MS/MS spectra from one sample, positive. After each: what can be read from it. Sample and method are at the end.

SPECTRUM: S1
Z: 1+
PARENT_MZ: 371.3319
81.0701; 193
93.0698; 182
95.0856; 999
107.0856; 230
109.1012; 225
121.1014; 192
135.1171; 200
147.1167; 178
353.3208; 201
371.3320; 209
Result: Peaks explained: 107.0856 C8H11+, 95.0856 C7H11+. The ion is C26H43O+. Estimated probability 0.99. Retention time: 7.8 min.

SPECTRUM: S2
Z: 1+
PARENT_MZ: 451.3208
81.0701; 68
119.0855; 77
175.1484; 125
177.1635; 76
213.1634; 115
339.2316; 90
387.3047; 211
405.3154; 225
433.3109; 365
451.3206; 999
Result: Peaks explained: 433.3109 C30H41O2+, 405.3154 C29H41O+, 387.3047 C29H39+, 175.1484 C13H19+. The ion is C30H43O3+. Estimated probability 1.00. Retention time: 7.9 min.

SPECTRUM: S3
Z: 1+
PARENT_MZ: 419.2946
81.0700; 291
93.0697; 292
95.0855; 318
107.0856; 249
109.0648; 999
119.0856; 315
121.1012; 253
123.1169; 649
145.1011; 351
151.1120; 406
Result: Fragment formulas: 151.1120 C10H15O+, 145.1011 C11H13+, 123.1169 C9H15+, 119.0856 C9H11+, 109.0648 C7H9O+, 95.0855 C7H11+. The ion is C29H39O2+. Estimated probability 0.96. Retention time: 8.0 min.

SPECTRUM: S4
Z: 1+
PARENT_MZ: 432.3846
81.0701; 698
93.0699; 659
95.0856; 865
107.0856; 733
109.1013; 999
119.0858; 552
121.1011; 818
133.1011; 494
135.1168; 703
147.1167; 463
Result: Assigned ions: 135.1168 C10H15+, 121.1011 C9H13+, 109.1013 C8H13+, 107.0856 C8H11+, 95.0856 C7H11+, 81.0701 C6H9+. The ion is C28H50NO2+. Estimated probability 0.93. Retention time: 8.1 min.

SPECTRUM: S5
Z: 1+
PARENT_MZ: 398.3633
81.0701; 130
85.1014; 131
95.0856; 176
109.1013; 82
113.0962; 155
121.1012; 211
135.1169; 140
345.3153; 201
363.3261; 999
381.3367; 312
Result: Assigned ions: 381.3367 C24H45O3+, 363.3261 C24H43O2+, 345.3153 C24H41O+, 121.1012 C9H13+, 113.0962 C7H13O+, 95.0856 C7H11+. Tentative composition C24H48NO3+. Estimated probability 0.77. Retention time: 8.3 min.

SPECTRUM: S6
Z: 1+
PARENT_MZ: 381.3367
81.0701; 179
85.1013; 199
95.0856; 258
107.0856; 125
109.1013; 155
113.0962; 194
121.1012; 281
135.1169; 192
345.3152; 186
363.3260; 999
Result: Assigned ions: 363.3260 C24H43O2+, 121.1012 C9H13+, 95.0856 C7H11+, 85.1013 C6H13+. The ion is C24H45O3+. Estimated probability 1.00. May be an in-source fragment of S5. Retention time: 8.3 min.

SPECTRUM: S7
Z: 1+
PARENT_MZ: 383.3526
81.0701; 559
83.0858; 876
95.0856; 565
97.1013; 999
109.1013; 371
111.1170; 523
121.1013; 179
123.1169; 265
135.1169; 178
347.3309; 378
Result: Assigned ions: 97.1013 C7H13+, 95.0856 C7H11+, 83.0858 C6H11+, 81.0701 C6H9+. Likely formula C24H46O3 ([M+H]+, ion C24H47O3+). Estimated probability 0.78. Retention time: 8.7 min.

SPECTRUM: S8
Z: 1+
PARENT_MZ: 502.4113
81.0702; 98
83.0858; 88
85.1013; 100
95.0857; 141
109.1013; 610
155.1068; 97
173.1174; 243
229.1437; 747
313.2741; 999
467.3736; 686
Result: Peaks explained: 313.2741 C19H37O3+, 229.1437 C12H21O4+. Tentative composition C28H56NO6+. Retention time: 8.8 min.

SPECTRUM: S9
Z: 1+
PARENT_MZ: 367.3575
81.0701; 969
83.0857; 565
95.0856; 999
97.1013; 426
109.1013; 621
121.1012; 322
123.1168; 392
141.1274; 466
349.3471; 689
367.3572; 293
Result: Main product ions: 349.3471 C24H45O+, 141.1274 C9H17O+, 109.1013 C8H13+, 95.0856 C7H11+, 83.0857 C6H11+, 81.0701 C6H9+. Likely formula C24H46O2 ([M+H]+, ion C24H47O2+). Estimated probability 0.83. Retention time: 8.8 min.

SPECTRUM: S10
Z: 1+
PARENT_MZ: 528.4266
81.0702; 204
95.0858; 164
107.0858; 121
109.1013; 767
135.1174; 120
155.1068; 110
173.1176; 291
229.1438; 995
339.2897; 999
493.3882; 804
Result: Main product ions: 339.2897 C21H39O3+, 229.1438 C12H21O4+. Likely formula C30H54O6 ([M+NH4]+, ion C30H58NO6+). Estimated probability 0.99. Retention time: 8.9 min.

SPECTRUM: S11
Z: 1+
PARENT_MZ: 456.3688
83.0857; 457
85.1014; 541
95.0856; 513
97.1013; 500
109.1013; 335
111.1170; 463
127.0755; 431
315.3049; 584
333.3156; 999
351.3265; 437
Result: Likely formula C26H46O5 ([M+NH4]+, ion C26H50NO5+). Estimated probability 0.98. Retention time: 9.1 min.

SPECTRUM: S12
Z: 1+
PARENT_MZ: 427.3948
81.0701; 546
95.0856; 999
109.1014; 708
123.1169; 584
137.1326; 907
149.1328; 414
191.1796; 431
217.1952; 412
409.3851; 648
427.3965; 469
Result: Fragment formulas: 409.3851 C30H49+, 137.1326 C10H17+, 109.1014 C8H13+, 95.0856 C7H11+. The ion is C30H51O+. Estimated probability 1.00. Retention time: 9.2 min.

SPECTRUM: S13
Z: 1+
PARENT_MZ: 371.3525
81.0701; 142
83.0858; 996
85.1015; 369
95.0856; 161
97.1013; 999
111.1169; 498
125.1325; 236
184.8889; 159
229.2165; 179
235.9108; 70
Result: Fragments: 97.1013 C7H13+, 83.0858 C6H11+. Likely formula C23H46O3 ([M+H]+, ion C23H47O3+). Estimated probability 0.95. Retention time: 9.2 min.

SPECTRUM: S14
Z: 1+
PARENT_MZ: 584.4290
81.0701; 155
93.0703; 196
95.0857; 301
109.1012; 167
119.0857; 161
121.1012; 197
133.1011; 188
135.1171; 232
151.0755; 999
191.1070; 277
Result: Assigned ions: 191.1070 C12H15O2+, 151.0755 C9H11O2+, 95.0857 C7H11+. Ion C36H58NO5+; neutral C36H57NO5, RDBE 9; structure open. Retention time: 9.4 min.

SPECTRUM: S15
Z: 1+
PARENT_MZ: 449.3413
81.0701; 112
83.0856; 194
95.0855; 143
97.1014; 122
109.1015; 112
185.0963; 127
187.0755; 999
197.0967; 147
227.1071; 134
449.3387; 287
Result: Fragments: 197.0967 C14H13O+, 187.0755 C12H11O2+, 83.0856 C6H11+. Tentative composition C31H45O2+. Class: Prenol lipids. Estimated probability 0.88. Retention time: 9.4 min.
Possible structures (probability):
- 30% CC(=CCC1=C(C)C(=O)c2ccccc2C1=O)CCC=C(C)CCCC(C)CCCC(C)C as [M+H]+
- 4% CC1=C(C=CC(C)(O)CCCC(C)CCCC(C)CCCC(C)C)C(=O)c2ccccc2C1=O as [M+H-H2O]+
- 66% none of these

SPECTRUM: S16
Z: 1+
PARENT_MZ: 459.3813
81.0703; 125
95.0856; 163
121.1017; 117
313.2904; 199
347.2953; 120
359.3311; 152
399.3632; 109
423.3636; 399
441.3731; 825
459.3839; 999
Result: The ion is C30H51O3+. Estimated probability 1.00. Retention time: 9.5 min.

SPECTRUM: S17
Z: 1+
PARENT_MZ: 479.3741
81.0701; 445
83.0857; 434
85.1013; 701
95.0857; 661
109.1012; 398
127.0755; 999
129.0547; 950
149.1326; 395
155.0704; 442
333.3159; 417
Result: Tentative composition C29H51O5+. Estimated probability 0.77. Retention time: 9.5 min.

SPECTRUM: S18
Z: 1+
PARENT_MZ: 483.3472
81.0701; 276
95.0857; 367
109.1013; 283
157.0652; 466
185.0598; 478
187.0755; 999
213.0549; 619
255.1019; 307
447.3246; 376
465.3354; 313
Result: Fragments: 213.0549 C13H9O3+, 187.0755 C12H11O2+. The ion is C31H47O4+. Estimated probability 0.99. Retention time: 9.5 min.

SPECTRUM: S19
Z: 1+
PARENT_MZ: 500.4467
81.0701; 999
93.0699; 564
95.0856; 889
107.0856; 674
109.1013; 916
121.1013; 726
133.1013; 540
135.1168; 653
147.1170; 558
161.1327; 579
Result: Main product ions: 109.1013 C8H13+, 81.0701 C6H9+. Likely formula C33H54O2 ([M+NH4]+, ion C33H58NO2+). Estimated probability 0.94. Retention time: 9.5 min.

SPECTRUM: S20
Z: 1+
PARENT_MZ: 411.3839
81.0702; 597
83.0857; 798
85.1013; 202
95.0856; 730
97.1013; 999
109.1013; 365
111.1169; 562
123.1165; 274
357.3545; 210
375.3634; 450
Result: Fragments: 97.1013 C7H13+, 83.0857 C6H11+. The ion is C26H51O3+. Estimated probability 0.99. Retention time: 9.5 min.

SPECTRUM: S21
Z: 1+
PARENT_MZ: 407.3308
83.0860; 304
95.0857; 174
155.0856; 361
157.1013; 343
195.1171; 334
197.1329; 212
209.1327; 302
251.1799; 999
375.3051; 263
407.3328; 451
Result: Assigned ions: 251.1799 C19H23+, 155.0856 C12H11+. The ion is C29H43O+. Estimated probability 1.00. Retention time: 9.6 min.
Possible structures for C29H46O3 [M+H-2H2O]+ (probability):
- 23% COC1C=C2C(=CCC3(C)C2CCC3C(C)C=CC(C)C(C)C)C2(C)CCC(O)CC12O
- 4% COC1C2=C3CCC(C(C)C=CC(C)C(C)C)C3(C)CCC2C2(C)CCC(O)CC23OC13
- 73% none of these

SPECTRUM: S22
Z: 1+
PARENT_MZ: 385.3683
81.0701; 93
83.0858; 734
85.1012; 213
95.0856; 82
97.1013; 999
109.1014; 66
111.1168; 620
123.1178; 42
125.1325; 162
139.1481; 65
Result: Main product ions: 97.1013 C7H13+, 83.0858 C6H11+. Likely formula C24H48O3 ([M+H]+, ion C24H49O3+). Estimated probability 0.90. Retention time: 9.6 min.

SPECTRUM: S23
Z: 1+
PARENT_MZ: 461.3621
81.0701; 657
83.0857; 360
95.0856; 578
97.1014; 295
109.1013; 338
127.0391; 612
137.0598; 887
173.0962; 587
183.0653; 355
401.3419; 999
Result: Fragments: 401.3419 C27H45O2+, 137.0598 C8H9O2+, 127.0391 C6H7O3+, 81.0701 C6H9+. The ion is C29H49O4+. Estimated probability 0.99. Retention time: 9.6 min.

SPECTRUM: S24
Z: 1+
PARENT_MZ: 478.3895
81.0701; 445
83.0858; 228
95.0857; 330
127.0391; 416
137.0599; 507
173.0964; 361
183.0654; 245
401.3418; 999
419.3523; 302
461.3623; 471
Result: Fragments: 461.3623 C29H49O4+, 401.3418 C27H45O2+, 173.0964 C12H13O+, 137.0599 C8H9O2+, 127.0391 C6H7O3+, 81.0701 C6H9+. The ion is C29H52NO4+. Estimated probability 0.94. Retention time: 9.7 min.

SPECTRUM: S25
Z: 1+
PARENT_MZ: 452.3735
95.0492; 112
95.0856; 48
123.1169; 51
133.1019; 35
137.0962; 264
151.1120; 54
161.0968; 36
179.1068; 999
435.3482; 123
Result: Tentative composition C27H50NO4+. Estimated probability 0.68. Retention time: 9.7 min.

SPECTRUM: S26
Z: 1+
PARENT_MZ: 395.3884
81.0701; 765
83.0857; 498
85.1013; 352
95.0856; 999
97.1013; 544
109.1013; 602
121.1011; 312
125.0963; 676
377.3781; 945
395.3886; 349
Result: Fragments: 377.3781 C26H49O+, 95.0856 C7H11+. The ion is C26H51O2+. Estimated probability 1.00. Retention time: 9.8 min.

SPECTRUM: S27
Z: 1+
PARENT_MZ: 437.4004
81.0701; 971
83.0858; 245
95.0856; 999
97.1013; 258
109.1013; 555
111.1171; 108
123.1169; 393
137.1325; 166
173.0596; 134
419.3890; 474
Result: Main product ions: 95.0856 C7H11+, 81.0701 C6H9+. The ion is C28H53O3+. Estimated probability 0.97. Retention time: 9.9 min.

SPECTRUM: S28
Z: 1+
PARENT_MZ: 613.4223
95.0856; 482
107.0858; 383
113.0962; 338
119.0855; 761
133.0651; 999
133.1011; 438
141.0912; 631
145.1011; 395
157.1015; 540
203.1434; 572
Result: Peaks explained: 203.1434 C14H19O+, 141.0912 C8H13O2+, 133.0651 C9H9O+, 119.0855 C9H11+. Tentative composition C41H57O4+. Estimated probability 0.80. Retention time: 9.9 min.

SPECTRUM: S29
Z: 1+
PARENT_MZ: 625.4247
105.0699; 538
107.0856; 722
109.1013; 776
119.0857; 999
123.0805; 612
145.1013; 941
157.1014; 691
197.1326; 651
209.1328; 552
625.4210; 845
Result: Fragments: 197.1326 C15H17+, 157.1014 C12H13+, 145.1013 C11H13+, 119.0857 C9H11+, 109.1013 C8H13+, 107.0856 C8H11+. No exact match. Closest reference: Astaxanthin, CC(C=CC=C(C)C=CC1C(C)C(=O)C(=O)CC1(C)C)=CC=CC=C(C)C=CC=C(C)C=CC1C(C)C(=O)C(=O)CC1(C)C ([M+H]+ 597.3938), shifted by +28.0313 (+C2H4). So [M+H]+ of C42H56O4. Treat the relationship as a lead only. Retention time: 10.0 min.

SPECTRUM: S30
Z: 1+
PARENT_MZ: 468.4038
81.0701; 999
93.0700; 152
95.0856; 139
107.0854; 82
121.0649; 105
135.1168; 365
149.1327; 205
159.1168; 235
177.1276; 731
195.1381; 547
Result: Fragment formulas: 195.1381 C12H19O2+, 177.1276 C12H17O+, 135.1168 C10H15+, 81.0701 C6H9+. Likely formula C28H50O4 ([M+NH4]+, ion C28H54NO4+). Estimated probability 0.93. Retention time: 10.0 min.

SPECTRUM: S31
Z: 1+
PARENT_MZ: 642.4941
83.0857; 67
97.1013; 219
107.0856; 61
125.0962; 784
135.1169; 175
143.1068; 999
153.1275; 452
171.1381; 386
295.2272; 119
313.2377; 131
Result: Fragment formulas: 171.1381 C10H19O2+, 153.1275 C10H17O+, 143.1068 C8H15O2+, 125.0962 C8H13O+. The ion is C36H68NO8+. Estimated probability 0.91. Retention time: 10.0 min.

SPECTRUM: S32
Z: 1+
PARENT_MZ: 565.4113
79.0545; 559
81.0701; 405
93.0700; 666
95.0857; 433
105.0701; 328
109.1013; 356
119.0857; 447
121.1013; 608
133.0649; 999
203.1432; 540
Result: Peaks explained: 133.0649 C9H9O+, 93.0700 C7H9+. Best formula C33H56O7 as [M+H]+; not identified further. Retention time: 10.0 min.

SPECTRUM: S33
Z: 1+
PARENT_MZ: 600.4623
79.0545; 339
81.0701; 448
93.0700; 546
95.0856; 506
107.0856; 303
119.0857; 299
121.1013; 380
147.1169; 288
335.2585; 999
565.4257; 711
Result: Assigned ions: 565.4257 C37H57O4+, 335.2585 C21H35O3+, 121.1013 C9H13+, 95.0856 C7H11+, 93.0700 C7H9+, 81.0701 C6H9+. diacylglycerol; DG 16:4_18:3; C37H58O5; [M+NH4]+. Retention time: 10.0 min.

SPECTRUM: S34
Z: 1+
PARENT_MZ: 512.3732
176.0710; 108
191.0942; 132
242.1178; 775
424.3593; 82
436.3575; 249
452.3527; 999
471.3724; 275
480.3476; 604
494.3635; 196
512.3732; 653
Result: Main product ions: 494.3635 C32H48NO3+, 480.3476 C31H46NO3+, 452.3527 C30H46NO2+, 436.3575 C30H46NO+, 242.1178 C15H16NO2+, 176.0710 C10H10NO2+. The ion is best explained as C32H50NO4+. Retention time: 10.0 min.

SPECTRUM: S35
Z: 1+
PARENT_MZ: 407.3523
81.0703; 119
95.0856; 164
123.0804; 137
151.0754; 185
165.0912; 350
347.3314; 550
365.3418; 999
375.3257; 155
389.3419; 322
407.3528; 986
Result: The ion is C26H47O3+. Estimated probability 0.96. Retention time: 10.1 min.

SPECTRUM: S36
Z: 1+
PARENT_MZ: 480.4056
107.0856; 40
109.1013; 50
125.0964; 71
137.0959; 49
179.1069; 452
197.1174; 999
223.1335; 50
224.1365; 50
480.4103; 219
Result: Fragments: 223.1335 C13H19O3+, 197.1174 C11H17O3+, 179.1069 C11H15O2+, 137.0959 C9H13O+, 125.0964 C8H13O+, 109.1013 C8H13+. Tentative composition C29H54NO4+. Estimated probability 0.80. Retention time: 10.2 min.

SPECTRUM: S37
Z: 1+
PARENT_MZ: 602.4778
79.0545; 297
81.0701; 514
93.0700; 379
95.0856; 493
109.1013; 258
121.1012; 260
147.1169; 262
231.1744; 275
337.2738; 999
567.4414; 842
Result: Fragment formulas: 567.4414 C37H59O4+, 337.2738 C21H37O3+, 95.0856 C7H11+, 81.0701 C6H9+. DG 34:6, C37H60O5, [M+NH4]+; diacylglycerol by its class-specific fragments. Retention time: 10.4 min.

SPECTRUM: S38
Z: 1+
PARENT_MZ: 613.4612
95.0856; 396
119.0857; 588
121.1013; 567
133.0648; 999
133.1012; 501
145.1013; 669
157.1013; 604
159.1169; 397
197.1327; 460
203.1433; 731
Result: Assigned ions: 203.1433 C14H19O+, 157.1013 C12H13+, 145.1013 C11H13+. Level 3: related to the [M+H]+ ion of Antheraxanthin, CC(C=CC=C(C)C=CC1=C(C)CC(O)CC1(C)C)=CC=CC=C(C)C=CC=C(C)C=CC12OC1(C)CC(O)CC2(C)C, with +C2H4 (+28.0313 Da). Likely C42H60O3, observed as [M+H]+. Treat the relationship as a lead only. Retention time: 10.5 min.

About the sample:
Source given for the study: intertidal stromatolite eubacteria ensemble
Acquired on: Q Exactive
Preparation in this study: Stromatolite extracts and Combiflash C18 fractions analysed by LC-MS/MS on a Q Exactive.
Setting: intertidal pool
Dataset: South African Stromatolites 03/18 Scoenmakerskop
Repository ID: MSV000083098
